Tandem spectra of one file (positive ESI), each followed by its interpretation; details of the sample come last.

spec = Spectrum(spectrum_id=1, precursor=227.1022, z="1+", x=[209.0916,181.0979,116.0711,125.0698,84.0440,227.1030,183.1535,84.0805,210.0992,120.0765], relInt=[100.0,75.6,43.7,30.5,29.8,27.6,17.5,15.7,9.3,8.9], label=["C10H13N2O3+ (H2O lost)","C9H13N2O2+ (CH2O2 lost)","C5H10NO2+","C6H9N2O+","C4H6NO+","C10H15N2O4+ precursor","","C5H10N+","",""])
-> Ion formula C10H15N2O4+; adduct and structure open. Class: Carboxylic acids and derivatives. Possibly formed in the source. tR 0.6 min.

spec = Spectrum(spectrum_id=2, precursor=189.1234, z="1+", x=[132.1016,143.1180,86.0958,189.1233,133.1044,171.1115,144.1192,87.0976,86.0588], relInt=[100.0,59.0,47.5,27.3,7.7,4.1,3.5,2.6,1.2], label=["C6H14NO2+ (C2H3NO lost)","C7H15N2O+ (CH2O2 lost)","C5H12N+","C8H17N2O3+ precursor","","C8H15N2O2+ (H2O lost)","","",""])
-> Likely formula C8H16N2O3 ([M+H]+, ion C8H17N2O3+). Class: Carboxylic acids and derivatives. tR 0.6 min.
Ranked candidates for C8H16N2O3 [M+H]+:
15% Gly-Ile, CCC(C)C(NC(=O)CN)C(=O)O
12% Gly-Leu, CC(C)CC(NC(=O)CN)C(=O)O
73% not listed

spec = Spectrum(spectrum_id=3, precursor=242.1864, z="1+", x=[242.1869,225.1604,141.1017,84.0795,226.1631,197.1646,152.1420,113.1066,86.0961,112.0740], relInt=[100.0,71.0,35.3,21.0,13.2,12.8,12.3,11.2,10.7,10.1], label=["C12H24N3O2+ precursor","C12H21N2O2+ (NH3 lost)","C7H13N2O+","C5H10N+","","C11H21N2O+ (CH3NO lost)","C10H18N+ (C2H6N2O2 lost)","C6H13N2+","C5H12N+",""])
-> Likely formula C12H23N3O2 ([M+H]+, ion C12H24N3O2+). tR 0.7 min.
Ranked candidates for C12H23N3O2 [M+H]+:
40% 3-(4-aminobutyl)-6-(2-methylpropyl)piperazine-2,5-dione, CC(C)CC1NC(=O)C(CCCCN)NC1=O
10% 3-(4-aminobutyl)-6-[(2S)-butan-2-yl]piperazine-2,5-dione, CCC(C)C1NC(=O)C(CCCCN)NC1=O (in silico)
50% not listed

spec = Spectrum(spectrum_id=4, precursor=437.2032, z="1+", x=[203.1026,136.0744,207.1135,235.1085,204.1069,120.0820,102.0539,201.1237,137.0772,86.0958], relInt=[100.0,31.6,21.7,6.1,4.6,4.0,3.9,3.2,2.7,2.6], label=["C8H15N2O4+","C8H10NO+","C11H15N2O2+","C12H15N2O3+","","","","","",""])
-> Likely formula C20H28N4O7 ([M+H]+, ion C20H29N4O7+). Class: Polypeptides. tR 0.7 min.
Ranked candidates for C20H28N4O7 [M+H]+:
21% CC(N)C(=O)NC(Cc1ccc(O)cc1)C(=O)N1CCCC1C(=O)NC(CO)C(=O)O (in silico)
79% not listed

spec = Spectrum(spectrum_id=5, precursor=501.2676, z="1+", x=[203.1025,317.1449,157.1337,299.1716,86.0957,185.1291,283.0892,300.1211,441.1978,204.1057], relInt=[100.0,53.0,48.2,46.2,38.2,38.1,17.9,17.4,15.7,15.4], label=["","C12H21N4O6+","C8H17N2O+","C13H23N4O4+","C5H12N+","C9H17N2O2+","C7H15N4O8+","C14H20O7+•","C19H29N4O8+ (C2H8N2 lost)",""])
-> Likely formula C21H36N6O8 ([M+H]+, ion C21H37N6O8+). Class: Polypeptides. tR 0.7 min.

spec = Spectrum(spectrum_id=6, precursor=279.1338, z="1+", x=[136.0751,116.0702,279.1335,91.0528,119.0485,137.0790,114.0547,262.1085,117.0731,147.0436], relInt=[100.0,69.5,20.2,13.2,12.2,5.8,5.3,3.8,2.9,2.9], label=["C8H10NO+ tyrosine immonium","C5H10NO2+ from *N1CCCC1C(=O)O","C14H19N2O4+ precursor","C7H7+ benzyl/tropylium","C8H7O+","","C5H8NO2+ from *N1CCCC1C(=O)O","C14H16NO4+ (NH3 lost)","","C9H7O2+"])
-> C14H18N2O4, seen as [M+H]+. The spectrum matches tyrosyl-proline, NC(Cc1ccc(O)cc1)C(=O)N1CCCC1C(=O)O (MSI level 2). Compound class: Organic acids and derivatives / Carboxylic acids and derivatives. tR 0.7 min.

spec = Spectrum(spectrum_id=7, precursor=344.1808, z="1+", x=[110.0705,84.0800,244.1654,344.1810,129.1012,173.0934,288.1496,199.1066,320.1535,227.1035], relInt=[100.0,63.0,53.0,38.5,37.0,31.6,27.1,26.7,22.2,22.0], label=["C5H8N3+","C5H10N+","C11H22N3O3+","C15H26N3O6+ precursor","C6H13N2O+","C10H11N3+•","","C9H15N2O3+","","C10H15N2O4+"])
-> Likely formula C15H25N3O6 ([M+H]+, ion C15H26N3O6+). tR 0.8 min.

spec = Spectrum(spectrum_id=8, precursor=519.2296, z="1+", x=[259.0916,215.1387,277.1027,243.1344,102.0543,84.0436,86.0954,354.1655,148.0605,225.1223], relInt=[100.0,69.8,54.4,45.8,44.5,40.2,31.2,29.5,27.9,27.4], label=["C10H15N2O6+","C10H19N2O3+","C10H17N2O7+","C11H19N2O4+","C4H8NO2+","C4H6NO+","C5H12N+","C16H24N3O6+","C5H10NO4+","C11H17N2O3+"])
-> Likely formula C21H34N4O11 ([M+H]+, ion C21H35N4O11+). Class: Polypeptides. tR 0.8 min.
Ranked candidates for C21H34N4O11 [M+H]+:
15% CC(C)CC(NC(=O)C(N)CCC(=O)O)C(=O)NC(CCC(=O)O)C(=O)NC(CCC(=O)O)C(=O)O (in silico)
85% not listed

spec = Spectrum(spectrum_id=9, precursor=332.2180, z="1+", x=[86.0955,185.1637,213.1596,219.1353,201.1212,314.2052,87.0967,120.0637,186.1711,203.0669], relInt=[100.0,87.9,77.6,18.4,12.5,12.5,11.3,11.3,9.0,7.8], label=["C5H12N+","C10H21N2O+","C11H21N2O2+","C12H17N3O+•","","C15H28N3O4+ (H2O lost)","","","","C7H11N2O5+"])
-> Likely formula C15H29N3O5 ([M+H]+, ion C15H30N3O5+). Class: Polypeptides. tR 0.8 min.
Ranked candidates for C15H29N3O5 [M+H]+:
26% Ile-Val-Thr, CCC(C)C(N)C(=O)NC(C(=O)NC(C(=O)O)C(C)O)C(C)C
21% Leu-Val-Thr, CC(C)CC(N)C(=O)NC(C(=O)NC(C(=O)O)C(C)O)C(C)C
53% not listed

spec = Spectrum(spectrum_id=10, precursor=231.1700, z="1+", x=[231.1708,86.0958,132.1005,117.0702,185.1646,116.0698,84.0794,87.1000,186.1685,119.0691], relInt=[100.0,56.2,42.9,17.5,15.3,15.1,13.3,12.5,8.4,5.9], label=["C11H23N2O3+ precursor","C5H12N+","C6H14NO2+ (C5H9NO lost)","C9H9+","C10H21N2O+ (CH2O2 lost)","C5H10NO2+","C5H10N+","","","C5H11O3+"])
-> Likely formula C11H22N2O3 ([M+H]+, ion C11H23N2O3+). Class: Carboxylic acids and derivatives. tR 0.8 min.
Ranked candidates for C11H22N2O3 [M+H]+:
7% Valylleucine, CC(C)CC(NC(=O)C(N)C(C)C)C(=O)O
7% ValylIsoleucine, CCC(C)C(NC(=O)C(N)C(C)C)C(=O)O
5% Leucylvaline, CC(C)CC(N)C(=O)NC(C(=O)O)C(C)C
3% CCCCNCC(=O)NC(C(=O)O)C(C)C
3% 2-(5-aminopentanoylamino)-4-methylpentanoic acid, CC(C)CC(NC(=O)CCCCN)C(=O)O
75% not listed

spec = Spectrum(spectrum_id=11, precursor=582.3237, z="1+", x=[582.3239,129.1013,215.1381,84.0792,240.1346,368.1942,129.0661,84.0430,130.1047,240.0973], relInt=[100.0,44.6,14.1,13.8,9.5,7.9,3.5,3.3,2.9,2.4], label=["C26H44N7O8+ precursor","C6H13N2O+","C10H19N2O3+","","C11H18N3O3+","C16H26N5O5+","C5H9N2O2+","","",""])
-> Likely formula C26H43N7O8 ([M+H]+, ion C26H44N7O8+). Class: Polypeptides. tR 0.8 min.

spec = Spectrum(spectrum_id=12, precursor=414.2348, z="1+", x=[414.2347,147.0760,268.1648,155.0799,130.0500,127.0855,260.1586,86.0943,240.1686,84.0432], relInt=[100.0,44.7,39.4,36.9,18.6,18.3,16.9,16.7,11.6,9.7], label=["C18H32N5O6+ precursor","C5H11N2O3+","C13H22N3O3+","","C5H8NO3+","C6H11N2O+","C11H22N3O4+","","C12H22N3O2+","C4H6NO+"])
-> Likely formula C18H31N5O6 ([M+H]+, ion C18H32N5O6+). Class: Polypeptides. tR 0.8 min.
Ranked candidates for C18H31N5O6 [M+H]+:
23% CC(C)CC(NC(=O)CNC(=O)C1CCCN1)C(=O)NC(CCC(N)=O)C(=O)O
4% CCC(C)C(NC(=O)CNC(=O)C1CCCN1)C(=O)NC(CCC(N)=O)C(=O)O (in silico)
73% not listed

spec = Spectrum(spectrum_id=13, precursor=223.1075, z="1+", x=[120.0799,166.0858,177.1019,223.1074,103.0526,121.0823,167.0893,178.1057,149.0220,107.0513], relInt=[100.0,76.5,27.5,11.9,5.0,4.8,4.8,3.4,2.5,1.7], label=["C8H10N+ phenylalanine immonium","C9H12NO2+ from *NC(Cc1ccccc1)C(=O)O","C10H13N2O+ (CH2O2 lost)","C11H15N2O3+ precursor","","","","","",""])
-> Neutral formula C11H14N2O3 ([M+H]+); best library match Glycyl-L-phenylalanine, SMILES C(Cc1ccccc1)(NC(=O)CN)C(=O)O. (Carboxylic acids and derivatives). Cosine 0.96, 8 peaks. tR 0.8 min.

spec = Spectrum(spectrum_id=14, precursor=270.1923, z="1+", x=[270.1924,211.1442,183.1479,98.0598,166.1217,141.1013,253.1643,184.1522,86.0970,212.1452], relInt=[100.0,47.2,36.5,11.5,6.3,5.9,5.8,4.3,4.1,4.0], label=["C12H24N5O2+ precursor","C11H19N2O2+ (CH5N3 lost)","C10H19N2O+ (C2H5N3O lost)","C5H8NO+","C10H16NO+","C7H13N2O+","C12H21N4O2+ (NH3 lost)","","C5H12N+",""])
-> Likely formula C12H23N5O2 ([M+H]+, ion C12H24N5O2+). Class: Carboxylic acids and derivatives. tR 0.8 min.
Ranked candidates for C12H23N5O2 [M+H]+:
44% cyclo(L-Leu-Arg), CC(C)CC1NC(=O)C(CCCNC(=N)N)NC1=O
7% CCC(C)C1NC(=O)C(CCCNC(=N)N)NC1=O (in silico)
49% not listed

spec = Spectrum(spectrum_id=15, precursor=205.0969, z="1+", x=[188.0703,146.0593,118.0645,144.0799,189.0740,159.0913,132.0804,143.0719,142.0644,117.0572], relInt=[100.0,30.1,13.2,11.3,9.1,8.0,5.7,5.3,4.1,3.8], label=["C11H10NO2+ (NH3 lost)","C9H8NO+ (C2H5NO lost)","C8H8N+ (C3H5NO2 lost)","C10H10N+ (CH3NO2 lost)","","C10H11N2+ (CH2O2 lost)","C9H10N+ (C2H3NO2 lost)","","C10H8N+ (CH5NO2 lost)",""])
-> [M+H]+ of Tryptophan (C11H12N2O2); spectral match. NC(Cc1c[nH]c2ccccc12)C(=O)O Ambiguous: O=C(O)CNCc1c[nH]c2ccccc12 fits too. Belongs to Indoles and derivatives. tR 0.9 min.

spec = Spectrum(spectrum_id=16, precursor=588.3000, z="1+", x=[187.1076,384.1886,285.1192,402.1995,303.1288,202.0835,115.0508,157.0593,198.0881,174.0873], relInt=[100.0,78.9,70.4,66.9,65.4,48.6,26.9,26.7,26.6,19.5], label=["C8H15N2O3+","","","","","C8H8N7+","C4H7N2O2+","","","C6H12N3O3+"])
-> Likely formula C24H41N7O10 ([M+H]+, ion C24H42N7O10+). Class: Carboxylic acids and derivatives. tR 0.9 min.

spec = Spectrum(spectrum_id=17, precursor=409.1873, z="1+", x=[188.0707,205.0972,146.0602,118.0637,189.0751,136.0780,86.0590,143.0724,86.0930,144.0777], relInt=[100.0,33.7,23.6,11.7,8.4,7.2,6.0,5.9,5.5,5.3], label=["C11H10NO2+","C11H13N2O2+","C9H8NO+","C8H8N+","","","C4H8NO+","","",""])
-> Ion formula C22H25N4O4+; adduct and structure open. tR 0.9 min.
Ranked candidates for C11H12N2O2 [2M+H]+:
30% Tryptophan, NC(Cc1c[nH]c2ccccc12)C(=O)O
70% not listed

spec = Spectrum(spectrum_id=18, precursor=444.2453, z="1+", x=[244.1290,230.1134,147.0763,173.1277,245.1321,130.0498,86.0954,201.1238,444.2422,227.1021], relInt=[100.0,16.9,12.8,9.5,7.9,7.8,6.8,3.1,2.9,2.8], label=["C10H18N3O4+","C9H16N3O4+","C5H11N2O3+","C8H17N2O2+","","C5H8NO3+","C5H12N+","","C19H34N5O7+ precursor",""])
-> Likely formula C19H33N5O7 ([M+H]+, ion C19H34N5O7+). tR 0.9 min.
Ranked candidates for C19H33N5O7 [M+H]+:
13% CCC(C)C(NC(=O)C(N)CO)C(=O)N1CCCC1C(=O)NC(CCC(N)=O)C(=O)O (in silico)
6% CC(C)CC(NC(=O)C(N)CO)C(=O)N1CCCC1C(=O)NC(CCC(N)=O)C(=O)O (in silico)
81% not listed

spec = Spectrum(spectrum_id=19, precursor=433.2090, z="1+", x=[188.0704,205.0970,146.0592,118.0637,206.1018,189.0730,144.0806,143.0717,132.0820,159.0929], relInt=[100.0,51.9,25.5,11.9,8.4,7.3,6.8,5.2,4.8,4.4], label=["C11H10NO2+","C11H13N2O2+","C9H8NO+","C8H8N+","","","C10H10N+","","",""])
-> Likely formula C21H28N4O6 ([M+H]+, ion C21H29N4O6+). tR 0.9 min.

spec = Spectrum(spectrum_id=20, precursor=286.1758, z="1+", x=[127.0861,155.0815,229.1551,286.1790,132.0996,173.0909,230.1599,115.0887,143.1141,159.0757], relInt=[100.0,58.5,50.5,23.4,11.5,10.7,10.0,8.4,7.5,6.5], label=["C6H11N2O+","C7H11N2O2+","C11H21N2O3+ (C2H3NO lost)","","","C7H13N2O3+","","","","C6H11N2O3+"])
-> Likely formula C13H23N3O4 ([M+H]+, ion C13H24N3O4+). Class: Polypeptides. tR 0.9 min.
Ranked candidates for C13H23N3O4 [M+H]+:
20% Gly-Pro-Ile, CCC(C)C(NC(=O)C1CCCN1C(=O)CN)C(=O)O
17% Gly-Pro-Leu, CC(C)CC(NC(=O)C1CCCN1C(=O)CN)C(=O)O
63% not listed

spec = Spectrum(spectrum_id=21, precursor=357.2135, z="1+", x=[357.2126,86.0956,155.0803,268.1638,199.1808,203.1397,240.1746,127.0868,244.1287,227.1691], relInt=[100.0,74.1,73.4,51.9,35.6,30.2,24.3,14.9,13.2,11.7], label=["C16H29N4O5+ precursor","C5H12N+","C7H11N2O2+","C13H22N3O3+ (C3H7NO2 lost)","C11H23N2O+","C9H19N2O3+","","C6H11N2O+","C10H18N3O4+",""])
-> Likely formula C16H28N4O5 ([M+H]+, ion C16H29N4O5+). Class: Polypeptides. tR 1.0 min.
Ranked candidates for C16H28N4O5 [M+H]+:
12% CC(C)CC(NC(=O)CNC(=O)C1CCCN1)C(=O)NC(C)C(=O)O (in silico)
7% CCC(C)C(NC(=O)CNC(=O)C1CCCN1)C(=O)NC(C)C(=O)O (in silico)
81% not listed

spec = Spectrum(spectrum_id=22, precursor=428.2509, z="1+", x=[244.1293,245.1317,147.0760,86.0962,130.0491,157.1334,185.1284,227.1019,428.2495,246.1384], relInt=[100.0,11.3,10.7,4.9,4.5,4.2,2.8,2.3,1.8,1.1], label=["C10H18N3O4+","","C5H11N2O3+","C5H12N+","C5H8NO3+","C8H17N2O+","","","C19H34N5O6+ precursor",""])
-> Likely formula C19H33N5O6 ([M+H]+, ion C19H34N5O6+). Class: Polypeptides. tR 1.0 min.
Ranked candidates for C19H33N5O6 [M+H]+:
14% CCC(C)C(NC(=O)C(C)N)C(=O)N1CCCC1C(=O)NC(CCC(N)=O)C(=O)O (in silico)
9% CC(C)CC(NC(=O)C(C)N)C(=O)N1CCCC1C(=O)NC(CCC(N)=O)C(=O)O (in silico)
77% not listed

spec = Spectrum(spectrum_id=23, precursor=402.2339, z="1+", x=[133.0608,86.0954,232.1291,171.1126,270.1812,289.1486,129.1006,402.2336,225.1556,385.2062], relInt=[100.0,55.8,51.7,38.5,38.3,30.0,28.4,22.5,14.3,10.4], label=["C4H9N2O3+","C5H12N+","C9H18N3O4+","C8H15N2O2+","C13H24N3O3+","C11H21N4O5+","","C17H32N5O6+ precursor","C7H21N4O4+","C17H29N4O6+ (NH3 lost)"])
-> Likely formula C17H31N5O6 ([M+H]+, ion C17H32N5O6+). Class: Polypeptides. tR 1.1 min.
Ranked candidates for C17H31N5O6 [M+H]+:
7% CCC(C)C(N)C(=O)NCC(=O)NC(C(=O)NC(CC(N)=O)C(=O)O)C(C)C (in silico)
5% CC(C)CC(N)C(=O)NCC(=O)NC(C(=O)NC(CC(N)=O)C(=O)O)C(C)C (in silico)
88% not listed

spec = Spectrum(spectrum_id=24, precursor=441.2336, z="1+", x=[227.1035,326.1703,169.1323,441.2357,197.1292,116.0685,245.1139,327.1770,86.0955,228.1091], relInt=[100.0,98.1,69.4,61.0,56.5,21.3,19.7,17.3,14.6,13.4], label=["C10H15N2O4+","C15H24N3O5+","C9H17N2O+","C20H33N4O7+ precursor","C10H17N2O2+","","C10H17N2O5+","","C5H12N+",""])
-> Likely formula C20H32N4O7 ([M+H]+, ion C20H33N4O7+). Class: Polypeptides. tR 1.1 min.
Ranked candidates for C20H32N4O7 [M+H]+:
22% CC(C)C(NC(=O)C1CCCN1)C(=O)NC(CCC(=O)O)C(=O)N1CCCC1C(=O)O (in silico)
78% not listed

spec = Spectrum(spectrum_id=25, precursor=565.2605, z="1+", x=[331.1613,332.1633,136.0761,185.0923,207.1121,565.2604,313.1479,171.0780,157.0968,234.1113], relInt=[100.0,13.8,12.7,9.8,8.5,6.7,6.5,5.8,5.7,5.4], label=["C13H23N4O6+","","C8H10NO+","C8H13N2O3+","C11H15N2O2+","","","","C7H13N2O2+","C13H16NO3+"])
-> Likely formula C25H36N6O9 ([M+H]+, ion C25H37N6O9+). Class: Polypeptides. tR 1.1 min.
Ranked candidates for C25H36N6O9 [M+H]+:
10% CC(N)C(=O)NC(Cc1ccc(O)cc1)C(=O)N1CCCC1C(=O)NC(CO)C(=O)NCC(=O)NC(C)C(=O)O (in silico)
3% CC(NC(=O)CNC(=O)C(CO)NC(=O)C1CCCN1C(=O)C(C)NC(=O)C(N)Cc1ccc(O)cc1)C(=O)O (in silico)
87% not listed

spec = Spectrum(spectrum_id=26, precursor=675.2828, z="1+", x=[332.1442,333.1514,675.2783,245.0760,181.0596,157.0961,431.2162,116.0721,185.0940,227.0679], relInt=[100.0,19.4,16.1,14.5,7.3,6.6,4.7,4.0,3.5,3.5], label=["","","C27H43N6O14+ precursor","","C8H9N2O3+","C7H13N2O2+","","","",""])
-> Likely formula C27H42N6O14 ([M+H]+, ion C27H43N6O14+). Class: Polypeptides. tR 1.2 min.

spec = Spectrum(spectrum_id=27, precursor=539.2812, z="1+", x=[539.2805,127.0860,385.2074,215.1403,325.1541,155.0818,482.2588,171.0701,302.1711,268.1333], relInt=[100.0,32.6,25.9,24.8,19.5,17.8,10.3,7.6,7.6,6.4], label=["C24H39N6O8+ precursor","C6H11N2O+","C17H29N4O6+","C13H17N3+•","","C7H11N2O2+","C22H36N5O7+ (C2H3NO lost)","","C13H24N3O5+","C17H18NO2+"])
-> Likely formula C24H38N6O8 ([M+H]+, ion C24H39N6O8+). Class: Polypeptides. tR 1.3 min.
Ranked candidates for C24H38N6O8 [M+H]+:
20% CC(C)C(NC(=O)C1CCCN1C(=O)CNC(=O)C1CC(O)CN1C(=O)C1CCCN1C(=O)CN)C(=O)O (in silico)
80% not listed

spec = Spectrum(spectrum_id=28, precursor=660.3184, z="1+", x=[373.2070,660.3214,171.0763,571.2698,86.0948,86.0599,143.0829,131.0804,374.2151,203.1383], relInt=[100.0,99.8,61.2,59.4,29.1,25.5,24.6,21.5,19.5,15.8], label=["","C27H46N7O12+ precursor","C7H11N2O3+","C24H39N6O10+ (C3H7NO2 lost)","","C4H8NO+","","C5H11N2O2+","","C9H19N2O3+"])
-> Likely formula C27H45N7O12 ([M+H]+, ion C27H46N7O12+). tR 1.3 min.

spec = Spectrum(spectrum_id=29, precursor=491.2165, z="1+", x=[229.1544,263.0687,182.0442,230.1581,246.0424,171.0765,427.2173,183.1500,491.2147,264.0671], relInt=[100.0,21.3,18.1,13.1,7.7,7.3,5.9,3.9,3.1,3.0], label=["C11H21N2O3+","","C8H8NO4+","","C9H12NO5S+","C7H11N2O3+","C19H31N4O7+ (CH4OS lost)","","C20H35N4O8S+ precursor",""])
-> Likely formula C20H34N4O8S ([M+H]+, ion C20H35N4O8S+). Class: Polypeptides. tR 1.5 min.

spec = Spectrum(spectrum_id=30, precursor=378.2016, z="1+", x=[169.1319,136.0746,197.1275,378.2025,116.0706,235.1450,173.0931,263.1396,120.0820,155.0812], relInt=[100.0,71.0,66.1,59.2,55.0,53.1,35.1,17.0,16.7,16.2], label=["C9H17N2O+","C8H10NO+","C10H17N2O2+","C19H28N3O5+ precursor","C5H10NO2+","C13H19N2O2+","C10H11N3+•","C14H19N2O3+","","C7H11N2O2+"])
-> Likely formula C19H27N3O5 ([M+H]+, ion C19H28N3O5+). tR 1.5 min.
Ranked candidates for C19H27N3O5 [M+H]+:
10% Val-Tyr-Pro, CC(C)C(N)C(=O)NC(Cc1ccc(O)cc1)C(=O)N1CCCC1C(=O)O
90% not listed

spec = Spectrum(spectrum_id=31, precursor=615.2809, z="1+", x=[615.2805,247.1123,129.1023,369.1817,240.1360,222.1233,84.0803,150.0590,351.1649,373.2079], relInt=[100.0,56.0,16.2,9.4,8.1,5.8,5.6,5.6,4.8,4.6], label=["C26H43N6O9S+ precursor","","C6H13N2O+","","","C11H16N3O2+","C5H10N+","C5H12NO2S+","",""])
-> Likely formula C26H42N6O9S ([M+H]+, ion C26H43N6O9S+). Class: Polypeptides. tR 1.6 min.
Ranked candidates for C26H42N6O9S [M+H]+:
21% CSCCC(NC(=O)C1CCCN1C(=O)C(CCC(=O)O)NC(=O)C(CCCCN)NC(=O)C1CCC(=O)N1)C(=O)O (in silico)
79% not listed

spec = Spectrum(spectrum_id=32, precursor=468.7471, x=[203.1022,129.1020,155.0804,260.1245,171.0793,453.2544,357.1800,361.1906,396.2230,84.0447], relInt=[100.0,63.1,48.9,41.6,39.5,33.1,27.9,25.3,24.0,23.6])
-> No annotation. tR 1.6 min.

spec = Spectrum(spectrum_id=33, precursor=357.2132, z="1+", x=[110.0720,116.0699,187.1066,129.1029,289.1632,86.0965,84.0793,84.0428,176.1201,134.0447], relInt=[100.0,90.4,77.8,42.4,29.5,25.3,24.7,24.2,23.3,16.4], label=["","C5H10NO2+","C8H15N2O3+","C6H13N2O+","C15H21N4O2+ (CH8O3 lost)","C5H12N+","C5H10N+","","C12H16O+•","C4H8NO4+"])
-> Likely formula C16H28N4O5 ([M+H]+, ion C16H29N4O5+). tR 1.6 min.

spec = Spectrum(spectrum_id=34, precursor=371.2285, z="1+", x=[129.1025,371.2277,240.1341,84.0807,258.1449,241.1385,353.2180,86.0958,260.1887,102.0536], relInt=[100.0,100.0,59.0,25.6,15.3,11.4,7.5,7.1,6.8,5.8], label=["C6H13N2O+","C17H31N4O5+ precursor","C11H18N3O3+","C5H10N+","C11H20N3O4+","","C17H29N4O4+ (H2O lost)","C5H12N+","",""])
-> Ion formula C17H31N4O5+; adduct and structure open. tR 1.7 min.
Ranked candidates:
6% Glu-Lys-Leu, CC(C)CC(NC(=O)C(CCCCN)NC(=O)C(N)CCC(=O)O)C(=O)O as [M+H-H2O]+
4% CC(C)CC(NC(=O)C(CCCCN)NC(=O)C1CCC(=O)N1)C(=O)O as [M+H]+ (in silico)
4% Glu-Lys-Ile, CCC(C)C(NC(=O)C(CCCCN)NC(=O)C(N)CCC(=O)O)C(=O)O as [M+H-H2O]+
86% not listed

spec = Spectrum(spectrum_id=35, precursor=477.2380, z="1+", x=[229.1547,249.0902,214.0528,230.1582,168.0647,157.0977,151.0619,477.2352,150.0522,250.0950], relInt=[100.0,36.3,17.2,13.9,11.7,10.6,8.4,7.0,7.0,4.0], label=["C11H21N2O3+","","C9H12NO3S+","","C8H10NO3+","C7H13N2O2+","C6H7N4O+","","",""])
-> Ion formula C20H37N4O7S+; adduct and structure open. Class: Polypeptides. tR 1.7 min.

spec = Spectrum(spectrum_id=36, precursor=227.1393, z="1+", x=[227.1391,86.0960,86.0590,199.1445,136.1129,114.0547,114.0883,153.1358,200.1510,170.0655], relInt=[100.0,19.4,14.0,5.7,3.0,1.9,1.9,1.8,1.5,1.4], label=["C11H19N2O3+ precursor","C5H12N+","C4H8NO+","C10H19N2O2+ (CO lost)","C9H14N+ (C2H5NO3 lost)","C5H8NO2+","","","",""])
-> Level 3: C11H18N2O3 | [M+H]+ | cyclo(L-Leu-L-4-Hyp) or isomer | C(C(C)C)C1NC(=O)C2CC(O)CN2C1=O. Belongs to Carboxylic acids and derivatives. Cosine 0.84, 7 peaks. tR 1.8 min.

spec = Spectrum(spectrum_id=37, precursor=606.2616, z="1+", x=[245.0743,606.2645,475.1671,376.1694,346.1200,231.0978,203.1017,588.2567,140.0709,358.1559], relInt=[100.0,80.4,74.9,70.7,68.3,56.3,47.1,29.6,29.1,28.6], label=["","C24H40N5O13+ precursor","","C15H26N3O8+","C8H20N5O10+","C9H15N2O5+","C8H15N2O4+","","C7H10NO2+","C10H24N5O9+"])
-> Likely formula C24H39N5O13 ([M+H]+, ion C24H40N5O13+). Class: Carboxylic acids and derivatives. tR 1.9 min.

spec = Spectrum(spectrum_id=38, precursor=562.2712, z="1+", x=[304.1526,348.1414,562.2705,296.1960,215.1013,215.1371,86.0960,429.2322,197.1285,173.1284], relInt=[100.0,93.9,86.4,82.6,59.3,58.4,51.5,50.0,39.7,35.8], label=["","C13H22N3O8+","C23H40N5O11+ precursor","C15H26N3O3+","C9H15N2O4+","","C5H12N+","","C10H17N2O2+","C8H17N2O2+"])
-> Likely formula C23H39N5O11 ([M+H]+, ion C23H40N5O11+). Class: Carboxylic acids and derivatives. tR 1.9 min.

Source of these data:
Organism listed for the study: Homo sapiens
MS platform: maXis
This injection: extract: SPE, 100% methanol elution; medium: brain heart infusion broth; setting: aerobic; strain: Streptococcus sanguinis VMC66; material: culture supernatant; method: C18 reverse phase, positive ESI, maXis Impact HD
Project: HMP cultures full set
Tags: bacteria, cultures, gut
